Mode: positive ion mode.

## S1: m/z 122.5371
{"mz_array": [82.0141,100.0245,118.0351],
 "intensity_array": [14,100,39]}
Not annotated. Retention time: 51 s.

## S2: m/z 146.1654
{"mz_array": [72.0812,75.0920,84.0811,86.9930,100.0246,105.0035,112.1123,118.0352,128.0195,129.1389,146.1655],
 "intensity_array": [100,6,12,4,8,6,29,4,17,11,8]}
Putatively spermidine (C7H19N3, [M+H]+): NCCCCNCCCN. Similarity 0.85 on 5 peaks. Retention time: 52 s.
Peak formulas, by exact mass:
146.1655 C7H20N3+ (precursor)
129.1389 C7H17N2+ (loss of NH3)
75.0920 C3H11N2+ (loss of C4H9N)
72.0812 C4H10N+ (loss of C3H10N2)

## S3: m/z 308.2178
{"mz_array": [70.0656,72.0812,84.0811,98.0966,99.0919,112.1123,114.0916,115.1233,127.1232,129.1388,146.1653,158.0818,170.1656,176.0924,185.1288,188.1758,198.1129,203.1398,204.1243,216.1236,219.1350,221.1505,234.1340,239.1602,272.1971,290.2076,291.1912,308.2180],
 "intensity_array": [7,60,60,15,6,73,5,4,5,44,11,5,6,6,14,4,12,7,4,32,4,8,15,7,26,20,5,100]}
Likely formula C13H29N3O5 ([M+H]+, ion C13H30N3O5+). Estimated probability 0.95. Retention time: 52 s.
Peak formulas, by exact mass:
308.2180 C13H30N3O5+ (precursor)
291.1912 C13H27N2O5+ (loss of NH3)
290.2076 C13H28N3O4+ (loss of H2O)
272.1971 C13H26N3O3+ (loss of 2 H2O)
239.1602 C9H23N2O5+ (loss of C4H7N)
234.1340 C10H20NO5+ (loss of C3H10N2)
221.1505 C9H21N2O4+ (loss of C4H9NO)
219.1350 C9H19N2O4+ (loss of C4H11NO)
216.1236 C10H18NO4+ (loss of C3H12N2O)
204.1243 C9H18NO4+
203.1398 C9H19N2O3+
198.1129 C10H16NO3+
188.1758 C9H22N3O+
176.0924 C7H14NO4+
170.1656 C9H20N3+
158.0818 C7H12NO3+
146.1653 C7H20N3+
129.1388 C7H17N2+
127.1232 C7H15N2+
115.1233 C6H15N2+
114.0916 C6H12NO+
112.1123 C7H14N+
99.0919 C5H11N2+
98.0966 C6H12N+
84.0811 C5H10N+
72.0812 C4H10N+
70.0656 C4H8N+

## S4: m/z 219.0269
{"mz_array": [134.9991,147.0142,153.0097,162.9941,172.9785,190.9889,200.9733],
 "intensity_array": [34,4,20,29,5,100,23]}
No annotation. Retention time: 53 s.

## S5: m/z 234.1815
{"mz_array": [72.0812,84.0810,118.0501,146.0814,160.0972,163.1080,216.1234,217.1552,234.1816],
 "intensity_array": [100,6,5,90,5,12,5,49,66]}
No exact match. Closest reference: 3-hydroxybutyroyl spermidine, CC(O)CC(=O)NCCCCNCCCN ([M+H]+ 232.2020), shifted by +1.9793 (+O -CH2). That gives C10H23N3O3 ([M+H]+). Treat the relationship as a lead only. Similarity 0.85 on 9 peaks. Retention time: 54 s.
Peak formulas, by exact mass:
234.1816 C10H24N3O3+ (precursor)
217.1552 C10H21N2O3+ (loss of NH3)
163.1080 C6H15N2O3+ (loss of C4H9N)
160.0972 C7H14NO3+ (loss of C3H10N2)
146.0814 C6H12NO3+ (loss of C4H12N2)
118.0501 C4H8NO3+
84.0810 C5H10N+
72.0812 C4H10N+

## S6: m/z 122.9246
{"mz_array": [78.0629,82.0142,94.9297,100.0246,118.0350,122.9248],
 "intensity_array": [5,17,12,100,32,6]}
Unknown. Retention time: 54 s.

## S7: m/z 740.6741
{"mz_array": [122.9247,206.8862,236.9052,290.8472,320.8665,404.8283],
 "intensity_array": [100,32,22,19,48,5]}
No annotation. Retention time: 56 s.

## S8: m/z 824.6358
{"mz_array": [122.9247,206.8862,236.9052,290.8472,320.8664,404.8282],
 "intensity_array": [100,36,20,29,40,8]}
No annotation. Retention time: 57 s.

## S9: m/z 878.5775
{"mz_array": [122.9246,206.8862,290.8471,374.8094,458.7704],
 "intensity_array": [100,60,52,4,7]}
Not annotated. Retention time: 58 s.

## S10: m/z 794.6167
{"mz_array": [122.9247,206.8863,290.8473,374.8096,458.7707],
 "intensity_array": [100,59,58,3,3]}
No annotation. Retention time: 59 s.

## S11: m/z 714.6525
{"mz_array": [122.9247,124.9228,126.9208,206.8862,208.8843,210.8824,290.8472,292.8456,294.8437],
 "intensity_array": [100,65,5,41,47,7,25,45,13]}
Unassigned. Retention time: 60 s.

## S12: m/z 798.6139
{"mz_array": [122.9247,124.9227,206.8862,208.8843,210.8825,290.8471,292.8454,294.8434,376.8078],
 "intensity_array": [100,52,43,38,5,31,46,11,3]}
Unknown. Retention time: 60 s.

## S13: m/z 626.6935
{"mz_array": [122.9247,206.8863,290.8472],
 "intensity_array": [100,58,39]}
No annotation. Retention time: 60 s.

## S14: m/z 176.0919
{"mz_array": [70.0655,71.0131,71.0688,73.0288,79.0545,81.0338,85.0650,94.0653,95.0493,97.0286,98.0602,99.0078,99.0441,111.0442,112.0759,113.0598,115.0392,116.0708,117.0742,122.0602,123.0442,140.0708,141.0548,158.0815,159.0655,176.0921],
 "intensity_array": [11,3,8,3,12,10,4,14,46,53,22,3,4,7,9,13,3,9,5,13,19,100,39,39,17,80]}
Likely formula C7H13NO4 ([M+H]+, ion C7H14NO4+). Estimated probability 0.72. Retention time: 61 s.
Structure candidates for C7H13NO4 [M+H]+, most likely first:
0.07 Calistegin B2, OC1C2CCC(O)(N2)C(O)C1O
0.06 3,5-dihydroxy-7-iminoheptanoic acid, N=CCC(O)CC(O)CC(=O)O
0.87 not listed
Peak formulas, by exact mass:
176.0921 C7H14NO4+ (precursor)
159.0655 C7H11O4+ (loss of NH3)
158.0815 C7H12NO3+ (loss of H2O)
141.0548 C7H9O3+ (loss of H2O + NH3)
140.0708 C7H10NO2+ (loss of 2 H2O)
123.0442 C7H7O2+ (loss of 2 H2O + NH3)
122.0602 C7H8NO+ (loss of 3 H2O)
116.0708 C5H10NO2+ (loss of C2H4O2)
113.0598 C6H9O2+ (loss of CH5NO2)
112.0759 C6H10NO+ (loss of CH2O2 + H2O)
111.0442 C6H7O2+ (loss of CH7NO2)
98.0602 C5H8NO+ (loss of C2H6O3)
97.0286 C5H5O2+ (loss of C2H9NO2)
95.0493 C6H7O+ (loss of CH7NO3)
94.0653 C6H8N+ (loss of CH6O4)
81.0338 C5H5O+ (loss of C2H9NO3)
79.0545 C6H7+ (loss of CH7NO4)
70.0655 C4H8N+

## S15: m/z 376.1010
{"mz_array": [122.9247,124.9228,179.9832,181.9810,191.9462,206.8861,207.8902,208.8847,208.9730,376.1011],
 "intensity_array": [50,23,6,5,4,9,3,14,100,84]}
Unassigned. Retention time: 62 s.

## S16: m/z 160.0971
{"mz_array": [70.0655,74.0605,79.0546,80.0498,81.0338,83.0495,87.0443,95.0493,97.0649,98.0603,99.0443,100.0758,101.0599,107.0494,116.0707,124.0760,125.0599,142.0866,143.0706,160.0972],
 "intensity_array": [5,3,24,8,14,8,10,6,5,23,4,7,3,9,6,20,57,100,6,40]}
Composition C7H14NO3+; not identified further. Estimated probability 0.99. Retention time: 62 s.
Peak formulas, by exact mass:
160.0972 C7H14NO3+ (precursor)
143.0706 C7H11O3+ (loss of NH3)
142.0866 C7H12NO2+ (loss of H2O)
125.0599 C7H9O2+ (loss of H2O + NH3)
124.0760 C7H10NO+ (loss of 2 H2O)
116.0707 C5H10NO2+ (loss of C2H4O)
107.0494 C7H7O+ (loss of 2 H2O + NH3)
100.0758 C5H10NO+ (loss of C2H4O2)
98.0603 C5H8NO+ (loss of C2H6O2)
97.0649 C6H9O+ (loss of CH5NO2)
95.0493 C6H7O+ (loss of CH7NO2)
87.0443 C4H7O2+ (loss of C3H7NO)
83.0495 C5H7O+ (loss of C2H7NO2)
81.0338 C5H5O+ (loss of C2H9NO2)
80.0498 C5H6N+ (loss of C2H8O3)
79.0546 C6H7+ (loss of CH7NO3)
70.0655 C4H8N+ (loss of C3H6O3)

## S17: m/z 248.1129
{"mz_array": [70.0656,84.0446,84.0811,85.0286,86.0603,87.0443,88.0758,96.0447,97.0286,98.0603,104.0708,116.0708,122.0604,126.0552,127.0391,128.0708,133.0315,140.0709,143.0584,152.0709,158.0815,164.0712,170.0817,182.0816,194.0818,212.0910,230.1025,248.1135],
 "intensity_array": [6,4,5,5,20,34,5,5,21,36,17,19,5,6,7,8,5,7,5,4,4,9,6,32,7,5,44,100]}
Composition C10H18NO6+; not identified further. Likely class: Carboxylic acids and derivatives. Estimated probability 1.00. Retention time: 63 s.
Peak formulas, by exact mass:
248.1135 C10H18NO6+ (precursor)
230.1025 C10H16NO5+ (loss of H2O)
194.0818 C10H12NO3+ (loss of 3 H2O)
182.0816 C9H12NO3+ (loss of CH6O3)
170.0817 C8H12NO3+ (loss of C2H6O3)
164.0712 C9H10NO2+ (loss of CH8O4)
158.0815 C7H12NO3+ (loss of C3H6O3)
152.0709 C8H10NO2+ (loss of C2H8O4)
140.0709 C7H10NO2+
128.0708 C6H10NO2+
127.0391 C6H7O3+
126.0552 C6H8NO2+
122.0604 C7H8NO+
116.0708 C5H10NO2+
104.0708 C4H10NO2+
98.0603 C5H8NO+
97.0286 C5H5O2+
96.0447 C5H6NO+
88.0758 C4H10NO+
87.0443 C4H7O2+
86.0603 C4H8NO+
85.0286 C4H5O2+
84.0811 C5H10N+
84.0446 C4H6NO+
70.0656 C4H8N+

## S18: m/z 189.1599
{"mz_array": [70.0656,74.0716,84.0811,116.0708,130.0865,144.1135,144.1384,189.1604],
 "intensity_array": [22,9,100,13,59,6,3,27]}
Composition C9H21N2O2+; not identified further. Likely class: Carboxylic acids and derivatives. Estimated probability 1.00. Retention time: 64 s.
Peak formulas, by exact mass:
189.1604 C9H21N2O2+ (precursor)
130.0865 C6H12NO2+ (loss of C3H9N)
116.0708 C5H10NO2+ (loss of C4H11N)
84.0811 C5H10N+
70.0656 C4H8N+

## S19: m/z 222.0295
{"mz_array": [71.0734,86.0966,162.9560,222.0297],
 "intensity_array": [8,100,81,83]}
C5H14NO4P, seen as [M+K]+; assigned to Phosphocholine, C[N+](C)(C)CCOP(=O)([O-])O. Estimated probability 0.92. Retention time: 66 s.
Structure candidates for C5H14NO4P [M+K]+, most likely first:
0.92 Phosphocholine, C[N+](C)(C)CCOP(=O)([O-])O
0.08 not listed
Peak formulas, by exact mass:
222.0297 C5H14KNO4P+ (precursor)
162.9560 C2H5KO4P+ (loss of C3H9N)
86.0966 C5H12N+

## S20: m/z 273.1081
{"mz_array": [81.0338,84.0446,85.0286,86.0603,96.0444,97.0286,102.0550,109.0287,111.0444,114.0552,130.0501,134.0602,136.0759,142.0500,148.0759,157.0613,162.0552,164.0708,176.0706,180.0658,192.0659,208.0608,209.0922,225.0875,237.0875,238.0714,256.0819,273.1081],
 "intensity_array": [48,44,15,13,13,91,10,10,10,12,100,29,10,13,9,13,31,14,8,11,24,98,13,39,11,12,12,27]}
Composition C11H17N2O6+; not identified further. Estimated probability 0.99. Retention time: 67 s.
Peak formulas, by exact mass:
273.1081 C11H17N2O6+ (precursor)
256.0819 C11H14NO6+ (loss of NH3)
238.0714 C11H12NO5+ (loss of H2O + NH3)
237.0875 C11H13N2O4+ (loss of 2 H2O)
225.0875 C10H13N2O4+ (loss of CH4O2)
209.0922 C10H13N2O3+ (loss of CH2O2 + H2O)
208.0608 C10H10NO4+ (loss of CH7NO2)
192.0659 C10H10NO3+ (loss of CH7NO3)
180.0658 C9H10NO3+ (loss of C2H7NO3)
176.0706 C10H10NO2+ (loss of CH7NO4)
164.0708 C9H10NO2+
162.0552 C9H8NO2+
157.0613 C6H9N2O3+
148.0759 C9H10NO+
142.0500 C6H8NO3+
136.0759 C8H10NO+
134.0602 C8H8NO+
130.0501 C5H8NO3+
114.0552 C5H8NO2+
111.0444 C6H7O2+
109.0287 C6H5O2+
102.0550 C4H8NO2+
97.0286 C5H5O2+
96.0444 C5H6NO+
86.0603 C4H8NO+
85.0286 C4H5O2+
84.0446 C4H6NO+
81.0338 C5H5O+

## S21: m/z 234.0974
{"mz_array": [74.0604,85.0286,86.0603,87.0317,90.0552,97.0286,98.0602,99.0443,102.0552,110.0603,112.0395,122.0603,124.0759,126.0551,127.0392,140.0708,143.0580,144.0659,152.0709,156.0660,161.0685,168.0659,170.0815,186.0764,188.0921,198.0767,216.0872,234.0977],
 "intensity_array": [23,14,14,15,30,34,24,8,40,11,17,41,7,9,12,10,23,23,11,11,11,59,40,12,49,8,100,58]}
Composition C9H16NO6+; not identified further. Likely class: Carboxylic acids and derivatives. Estimated probability 1.00. Retention time: 67 s.
Peak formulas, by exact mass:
234.0977 C9H16NO6+ (precursor)
216.0872 C9H14NO5+ (loss of H2O)
198.0767 C9H12NO4+ (loss of 2 H2O)
188.0921 C8H14NO4+ (loss of CH2O2)
186.0764 C8H12NO4+ (loss of CH4O2)
170.0815 C8H12NO3+ (loss of CH2O2 + H2O)
168.0659 C8H10NO3+ (loss of CH6O3)
156.0660 C7H10NO3+ (loss of C2H6O3)
152.0709 C8H10NO2+ (loss of CH6O4)
144.0659 C6H10NO3+ (loss of C3H6O3)
140.0708 C7H10NO2+ (loss of C2H6O4)
127.0392 C6H7O3+
126.0551 C6H8NO2+
124.0759 C7H10NO+
122.0603 C7H8NO+
112.0395 C5H6NO2+
110.0603 C6H8NO+
102.0552 C4H8NO2+
99.0443 C5H7O2+
98.0602 C5H8NO+
97.0286 C5H5O2+
90.0552 C3H8NO2+
86.0603 C4H8NO+
85.0286 C4H5O2+
74.0604 C3H8NO+

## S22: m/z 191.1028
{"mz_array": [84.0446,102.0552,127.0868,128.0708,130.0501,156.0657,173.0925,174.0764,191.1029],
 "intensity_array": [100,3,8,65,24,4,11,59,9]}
Likely formula C7H14N2O4 ([M+H]+, ion C7H15N2O4+). Estimated probability 0.99. Retention time: 68 s.
Structure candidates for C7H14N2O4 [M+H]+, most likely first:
0.41 n5-(2-hydroxyethyl)-l-glutamine, NC(CCC(=O)NCCO)C(=O)O
0.59 not listed
Peak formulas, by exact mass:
191.1029 C7H15N2O4+ (precursor)
174.0764 C7H12NO4+ (loss of NH3)
173.0925 C7H13N2O3+ (loss of H2O)
130.0501 C5H8NO3+ (loss of C2H7NO)
128.0708 C6H10NO2+ (loss of CH5NO2)
127.0868 C6H11N2O+ (loss of CH2O2 + H2O)
84.0446 C4H6NO+

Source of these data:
Sample origin: Solanum lycopersicum
Instrument: Q Exactive
Preparation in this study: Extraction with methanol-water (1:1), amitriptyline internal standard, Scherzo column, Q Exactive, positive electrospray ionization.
Run details: extract: methanol-water (1:1); method: Scherzo column, positive ESI, Q Exactive; material: Core
Dataset: Tomato Endophyte Positive Mode
MassIVE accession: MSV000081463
